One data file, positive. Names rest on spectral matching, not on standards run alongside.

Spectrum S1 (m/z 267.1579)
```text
95.0485:62 <C6H7O+ (loss of C7H17NaO3)>
107.0829:106
165.1610:59
196.0796:53
214.0766:40
245.0637:66
263.0884:31
267.1570:1000 <precursor>
```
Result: Likely formula C13H24O4 ([M+Na]+, ion C13H24NaO4+). Likely class: Fatty Acyls. This ion alone may not settle the call. Confidence 0.91. Elutes at 262 s.

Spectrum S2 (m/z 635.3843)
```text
87.0437:191 <C4H7O2+>
89.0601:1000 <C4H9O2+>
117.0915:57 <C6H13O2+>
131.0682:45
133.0850:995 <C6H13O3+>
134.0846:54
177.1111:558 <C8H17O4+>
178.1147:88
179.1215:66
219.1242:55
221.1391:168 <C10H21O5+>
265.1623:55
309.1828:49
312.1189:45
327.1905:42
635.3860:270 <precursor>
```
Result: Ion formula C28H59O15+; adduct and structure open. Likely class: Organooxygen compounds. Confidence 1.00. Elutes at 137 s.

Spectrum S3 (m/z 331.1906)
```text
173.0591:78 <C11H9O2+ (loss of C9H18O2)>
183.0806:43 <C13H11O+ (loss of C7H16O3)>
191.1060:106 <C12H15O2+ (loss of C8H12O2)>
197.0980:65
200.0801:58
215.1070:298 <C14H15O2+ (loss of C6H12O2)>
216.1129:43
225.1284:69
229.1207:63
243.1368:86 <C16H19O2+ (loss of C4H8O2)>
245.1528:42 <C16H21O2+ (loss of C4H6O2)>
267.1738:217 <C19H23O+ (loss of CH2O2 + H2O)>
285.1849:1000 <C19H25O2+ (loss of CH2O2)>
286.1884:193
289.1439:59 <C17H21O4+ (loss of C3H6)>
303.1938:140 <C19H27O3+ (loss of CO)>
313.1750:60
331.1883:453 <precursor>
```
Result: Neutral formula C20H26O4 ([M+H]+); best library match carnosol, SMILES CC(C)c1cc2c(c(O)c1O)C13CCCC(C)(C)C1CC2OC3=O. Elutes at 254 s.

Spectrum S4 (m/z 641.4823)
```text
85.1011:125 <C6H13+>
89.0598:1000 <C4H9O2+>
91.0548:104 <C7H7+>
95.0836:73
98.9813:43
105.0724:42
107.0703:69 <C4H11O3+>
111.1153:44
117.0744:42
121.0667:47
123.1198:43
127.1489:76 <C9H19+>
131.0694:88 <C6H11O3+>
133.0842:793
135.1046:48
147.1170:57 <C11H15+>
173.1351:48
177.1111:393 <C8H17O4+>
183.2119:71
186.1251:58
203.1797:59 <C15H23+>
221.1384:118 <C10H21O5+>
227.2346:101
271.2660:141
272.2735:44
285.2557:84
315.2892:116 <C19H39O3+>
331.2272:62 <C21H31O3+>
415.2434:52
459.2764:84
519.3278:48
579.3559:56
638.3508:50
638.4047:52
639.3682:451
641.4879:125 <precursor>
```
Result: Likely formula C33H68O11 ([M+H]+, ion C33H69O11+). Likely class: Organooxygen compounds. Confidence 0.90. Elutes at 295 s.
Structure candidates for C33H68O11 [M+H]+, most likely first: C13-Alcohol-10-ethoxylate, CCCCCCCCCCCCCOCCOCCOCCOCCOCCOCCOCCOCCOCCOCCO (0.33); CC(C)CCCCCCCCCCOCCOCCOCCOCCOCCOCCOCCOCCOCCOCCO (0.03); other (0.64)

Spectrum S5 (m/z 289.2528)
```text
79.0556:49
81.0700:218 <C6H9+>
83.0862:82 <C6H11+>
93.0708:155
95.0857:218 <C7H11+ (loss of C13H22O)>
105.0697:111 <C8H9+ (loss of C12H24O)>
107.0847:151 <C8H11+ (loss of C12H22O)>
109.1003:292 <C8H13+ (loss of C12H20O)>
119.0861:76 <C9H11+ (loss of C11H22O)>
121.1012:373 <C9H13+ (loss of C11H20O)>
123.1168:160 <C9H15+ (loss of C11H18O)>
124.1198:58
131.0845:103 <C10H11+ (loss of C10H22O)>
133.1005:116 <C10H13+ (loss of C10H20O)>
135.1172:176 <C10H15+ (loss of C10H18O)>
137.1289:59
139.1114:49 <C9H15O+ (loss of C11H18)>
147.1174:127 <C11H15+ (loss of C9H18O)>
149.1319:296 <C11H17+ (loss of C9H16O)>
161.1327:146 <C12H17+ (loss of C8H16O)>
163.1481:232 <C12H19+ (loss of C8H14O)>
165.1259:90
173.1342:71
175.1488:206 <C13H19+ (loss of C7H14O)>
177.1640:83 <C13H21+ (loss of C7H12O)>
179.1429:77 <C12H19O+ (loss of C8H14)>
187.1454:49
189.1625:129
193.1585:53 <C13H21O+ (loss of C7H12)>
201.1650:86
207.1751:52
215.1776:61
231.2083:169
271.2411:825 <C20H31+ (loss of H2O)>
272.2442:156
289.2524:1000 <precursor>
```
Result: Ion formula C20H33O+; adduct and structure open. Confidence 1.00. Elutes at 269 s.

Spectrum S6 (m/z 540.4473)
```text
83.0844:63
85.1005:144 <C6H13+>
87.0436:78 <C4H7O2+>
89.0601:976
91.0727:48
97.1013:77 <C7H13+>
103.0385:84 <C4H7O3+>
111.1177:92
117.0912:76 <C6H13O2+>
127.1481:60 <C9H19+>
133.0859:976
134.0887:67
141.1654:48
155.1788:51 <C11H23+>
177.1119:665
197.2264:175 <C14H29+>
221.1434:88
239.1495:85 <C10H23O6+>
285.2772:210 <C18H37O2+>
327.2010:433 <C14H31O8+>
328.2074:61
329.3039:145
403.1911:95
404.1961:56
405.2027:97
419.2207:88
435.3683:53 <C24H51O6+ (loss of C4H11NO2)>
464.2192:50
478.2280:88
479.3958:74 <C26H55O7+ (loss of C2H7NO)>
523.4199:1000 <C28H59O8+ (loss of NH3)>
524.4262:204
537.2529:310
538.2551:174
538.3387:72
540.4452:393 <precursor>
```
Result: Likely formula C28H58O8 ([M+NH4]+, ion C28H62NO8+). Likely class: Organooxygen compounds. Confidence 0.95. Elutes at 323 s.
Structure candidates for C28H58O8 [M+NH4]+, most likely first: CCCCCCCCCCCCCCOCCOCCOCCOCCOCCOCCOCCO (0.52); other (0.48)

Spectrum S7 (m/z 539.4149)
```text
85.1016:96 <C6H13+>
87.0428:47
89.0598:1000 <C4H9O2+>
99.1167:122 <C7H15+>
113.1330:43 <C8H17+>
117.0907:57 <C6H13O2+>
124.0808:52
133.0857:759 <C6H13O3+>
134.0893:59
169.1937:104
177.1124:330 <C8H17O4+>
178.1167:42
213.2207:127 <C14H29O+>
221.1378:94 <C10H21O5+>
257.2502:92
309.2537:43
327.1979:48
355.2646:156
356.2718:49
371.2202:43
539.4184:41 <precursor>
```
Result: Likely formula C28H58O9 ([M+H]+, ion C28H59O9+). Likely class: Organooxygen compounds. Confidence 0.95. Elutes at 279 s.
Structure candidates for C28H58O9 [M+H]+, most likely first: Octaethylene glycol monododecyl ether, CCCCCCCCCCCCOCCOCCOCCOCCOCCOCCOCCOCCO (0.50); other (0.50)

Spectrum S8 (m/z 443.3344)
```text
120.0798:8
137.0945:12 <C7H14NaO+>
165.0912:142 <C10H13O2+>
166.0927:10
443.3341:1000 <precursor>
```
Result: Likely formula C23H48O6 ([M+Na]+, ion C23H48NaO6+). Likely class: Organooxygen compounds. This ion alone may not settle the call. Confidence 0.91. Elutes at 310 s.

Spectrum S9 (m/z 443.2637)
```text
79.0536:68 <C6H7+>
80.0580:60
81.0335:55 <C5H5O+>
81.0679:87
91.0529:84
101.0627:64
105.0696:196 <C8H9+>
109.1042:50
111.1186:71
117.0682:61
119.0845:129 <C9H11+>
121.1009:69 <C9H13+>
124.0818:62
129.0719:70
133.0972:151
134.0905:66
135.0526:56
135.1189:144
142.0523:50
147.1157:435 <C11H15+>
151.0752:52 <C9H11O2+>
163.1237:59
165.0911:124 <C10H13O2+>
175.1470:61 <C13H19+>
197.0920:78
202.9391:55
203.1801:1000 <C15H23+>
204.0801:50
204.1819:258
206.0801:59
221.1918:74
222.1481:51
245.1871:59
382.1978:52
383.2119:57
441.3268:149
```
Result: Ion formula C23H39O8+; adduct and structure open. Confidence 0.97. Elutes at 251 s.

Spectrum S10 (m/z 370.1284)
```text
179.0350:128
213.0525:41
281.0813:1000 <C17H13O4+ (loss of C3H7NO2)>
282.0815:110
368.2179:57
```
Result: Ion formula C20H20NO6+; adduct and structure open. Confidence 0.94. Elutes at 172 s.

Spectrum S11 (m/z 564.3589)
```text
89.0590:815 <C4H9O2+>
133.0862:1000 <C6H13O3+>
134.0633:73
155.0383:69
159.0919:87
176.9081:91
177.1121:283 <C8H17O4+>
218.9941:73
219.1208:152
221.1414:161 <C13H19NO2+•>
255.0206:91
265.1662:236 <C15H23NO3+•>
279.0958:74
283.1826:98
289.1727:82
302.1257:125
308.0818:73 <C7H18NO12+>
309.1925:114 <C17H27NO4+•>
313.0078:82
327.2007:116 <C14H31O8+>
337.0956:74 <C9H21O13+>
341.0330:85
353.2224:138
372.2316:73
375.1143:91
380.9531:74
396.0842:118
397.0479:163
459.2736:145
503.3064:80 <C22H47O12+ (loss of C2H7NO)>
504.3232:89
547.3337:628 <C24H51O13+ (loss of NH3)>
548.3345:341
549.2322:76
562.0563:91
564.3600:390 <precursor>
```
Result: Ion formula C24H54NO13+; adduct and structure open. Likely class: Organooxygen compounds. Confidence 0.98. Elutes at 103 s.

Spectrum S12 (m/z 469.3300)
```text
83.0474:123
89.0593:163
95.0857:135 <C7H11+>
99.0817:152
109.0997:140
121.0626:120
121.1003:196 <C9H13+>
124.0806:108
125.0957:126 <C8H13O+>
133.0860:131
155.0867:174
157.1012:159 <C12H13+>
165.0900:114 <C10H13O2+>
169.1022:134
171.1169:137 <C13H15+>
181.0981:115
183.1151:159
195.1124:208
197.1319:158 <C15H17+>
199.1472:136 <C15H19+>
209.1327:186 <C16H17+>
225.1629:169 <C17H21+>
237.1655:153
251.1770:328
335.2369:337 <C24H31O+ (loss of C6H14O3)>
353.2482:142 <C24H33O2+ (loss of C6H12O2)>
371.2538:242
377.2469:512
378.2451:136
395.2577:666 <C26H35O3+ (loss of C4H10O)>
396.2603:118
413.2671:129 <C26H37O4+ (loss of C4H8)>
433.3079:344 <C30H41O2+ (loss of 2 H2O)>
451.3190:782 <C30H43O3+ (loss of H2O)>
467.2621:376
469.3301:1000 <precursor>
```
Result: Ion formula C30H45O4+; adduct and structure open. Confidence 0.92. Elutes at 257 s.
Structure candidates for C30H44O4 [M+H]+, most likely first: ganoderic acid TR 1, CC(=CCCC(C)C1CC(O)C2(C)C3=CCC4C(C)(C)C(=O)CCC4(C)C3=CCC12C)C(=O)O (0.19); other (0.81)

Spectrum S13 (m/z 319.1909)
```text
80.0621:60
107.0471:63
107.0824:70
109.0991:135
115.0541:62 <C9H7+>
119.0839:79
121.0599:113
123.1190:82
125.0971:133
131.0846:66 <C10H11+ (loss of C9H16O4)>
133.1011:92 <C10H13+ (loss of C9H14O4)>
137.0955:63 <C9H13O+ (loss of C10H14O3)>
144.0927:62
149.0957:160 <C10H13O+ (loss of C9H14O3)>
151.1086:99
164.0772:79
165.0911:1000 <C10H13O2+ (loss of C9H14O2)>
166.0950:63
176.0819:56
177.0910:232 <C11H13O2+ (loss of C8H14O2)>
183.0879:73
189.0938:89
191.1059:66 <C12H15O2+ (loss of C7H12O2)>
200.1112:70
200.1389:64
203.1039:338
205.1209:66
213.1372:57
233.1553:74
273.1525:63
283.1681:143 <C19H23O2+ (loss of 2 H2O)>
289.1126:62
301.1784:434 <C19H25O3+ (loss of H2O)>
302.1841:332
317.2563:56
319.1909:210 <precursor>
```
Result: Ion formula C19H27O4+; adduct and structure open. Confidence 0.99. Elutes at 229 s.

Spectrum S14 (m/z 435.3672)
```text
85.1010:130 <C6H13+>
89.0595:1000
95.0892:46
97.0991:52
98.9831:110
113.1311:98
119.0855:47 <C9H11+>
123.1211:44
127.1530:73
133.0861:714
141.1656:43
151.0790:58
151.0939:75
155.1795:40 <C11H23+>
177.1115:126
239.1483:461 <C10H23O6+ (loss of C14H28)>
240.1515:57
435.3707:136 <precursor>
```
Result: Likely formula C24H50O6 ([M+H]+, ion C24H51O6+). Likely class: Organooxygen compounds. Confidence 0.94. Elutes at 334 s.
Structure candidates for C24H50O6 [M+H]+, most likely first: CCCCCCCCCCCCCCOCCOCCOCCOCCOCCO (0.47); other (0.53)

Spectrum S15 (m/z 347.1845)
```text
91.0525:45
95.0480:43 <C6H7O+>
119.0849:41 <C9H11+>
121.0999:40
123.0440:111 <C7H7O2+>
129.0336:69 <C9H5O+>
129.0682:87
137.0619:145
143.0836:41
146.0983:52
147.0444:779 <C9H7O2+>
147.0801:45 <C10H11O+>
159.1140:60
161.0595:132 <C10H9O2+ (loss of C10H18O3)>
163.0758:73 <C10H11O2+ (loss of C10H16O3)>
165.0526:43
166.1365:47
169.0642:51 <C12H9O+ (loss of C8H18O4)>
171.0779:40
175.0376:159
187.0768:80
187.1099:72
213.0913:49 <C14H13O2+ (loss of C6H14O3)>
219.0777:92
227.1067:60 <C15H15O2+ (loss of C5H12O3)>
253.1183:52
255.1397:47
265.1246:97
269.1552:56
275.1322:47
293.1509:71
311.1649:79 <C20H23O3+ (loss of 2 H2O)>
313.1830:47
345.1422:86
345.1745:65
347.1845:1000 <precursor>
```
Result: Ion formula C20H27O5+; adduct and structure open. Confidence 0.95. Elutes at 147 s.

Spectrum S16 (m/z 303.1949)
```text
81.0697:148 <C6H9+>
91.0547:209 <C7H7+>
93.0707:194 <C7H9+>
95.0859:185 <C7H11+>
105.0689:372 <C8H9+ (loss of C11H18O3)>
107.0842:147
117.0710:351
119.0860:742 <C9H11+ (loss of C10H16O3)>
129.0695:306 <C10H9+ (loss of C9H18O3)>
131.0857:539 <C10H11+ (loss of C9H16O3)>
133.0640:140 <C9H9O+ (loss of C10H18O2)>
133.1018:172 <C10H13+ (loss of C9H14O3)>
143.0877:346
145.1018:210 <C11H13+ (loss of C8H14O3)>
153.0699:169 <C12H9+ (loss of C7H18O3)>
155.0863:444
157.1026:404
159.1167:152 <C12H15+ (loss of C7H12O3)>
161.0572:164
165.0744:126
169.1002:259 <C13H13+ (loss of C6H14O3)>
175.1109:145 <C12H15O+ (loss of C7H12O2)>
183.1166:517 <C14H15+ (loss of C5H12O3)>
185.1330:165 <C14H17+ (loss of C5H10O3)>
197.1354:308
211.1496:416
216.1132:122 <C14H16O2+•>
229.1230:190 <C15H17O2+ (loss of C4H10O)>
239.1781:356 <C18H23+ (loss of CH2O2 + H2O)>
240.1813:145
257.1514:341
257.1877:184
267.1726:244
285.1832:1000 <C19H25O2+ (loss of H2O)>
286.1883:142
303.1951:550 <precursor>
```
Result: Ion formula C19H27O3+; adduct and structure open. Confidence 1.00. Elutes at 158 s.

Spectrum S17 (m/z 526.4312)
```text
85.1005:64 <C6H13+>
89.0596:918
97.0988:61
99.1162:72 <C7H15+>
103.0382:70 <C4H7O3+>
107.0694:52 <C4H11O3+>
111.1164:60 <C8H15+>
113.1310:81
117.0905:42 <C6H13O2+>
127.1475:72 <C9H19+>
133.0855:1000
134.0899:68
177.1116:624
183.2100:157 <C13H27+>
221.1380:112
227.2372:72 <C15H31O+>
239.1487:100 <C10H23O6+>
271.2617:273 <C17H35O2+>
272.2636:44
283.1731:78
315.2912:157
316.2933:55
327.2000:542 <C14H31O8+ (loss of C13H29N)>
328.2014:65
465.3770:44 <C25H53O7+ (loss of C2H7NO)>
509.4044:989 <C27H57O8+ (loss of NH3)>
510.4082:303
511.4111:44
526.4297:260 <precursor>
```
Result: Likely formula C27H56O8 ([M+NH4]+, ion C27H60NO8+). Likely class: Organooxygen compounds. Confidence 0.90. Elutes at 302 s.
Structure candidates for C27H56O8 [M+NH4]+, most likely first: CCCCCCCCCCCCCOCCOCCOCCOCCOCCOCCOCCO (0.23); CC(C)CCCCCCCCCCOCCOCCOCCOCCOCCOCCOCCO (0.16); other (0.61)

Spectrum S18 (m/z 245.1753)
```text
87.0442:230 <C4H7O2+ (loss of C9H18O2)>
115.0391:1000 <C5H7O3+ (loss of C8H18O)>
133.0485:95 <C5H9O4+ (loss of C8H16)>
171.1050:96
```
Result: Likely formula C13H24O4 ([M+H]+, ion C13H25O4+). Likely class: Fatty Acyls. Confidence 0.99. Elutes at 262 s.
Structure candidates for C13H24O4 [M+H]+, most likely first: dibutyl pentanedioate, CCCCOC(=O)CCCC(=O)OCCCC (0.11); bis(2-methylpropyl) pentanedioate, CC(C)COC(=O)CCCC(=O)OCC(C)C (0.09); dibutyl 2-methylbutanedioate, CCCCOC(=O)CC(C)C(=O)OCCCC (0.06); other (0.74)

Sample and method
Sample origin: Homo sapiens
Instrument: maXis
Material: feces (swab extract)
Extract: 90% ethanol
Method: RP C18 LC-MS/MS positive, maXis qTOF
Study: AMG 500 antibiotics 09222016
Tags: Fecal, American Gut, antibiotic
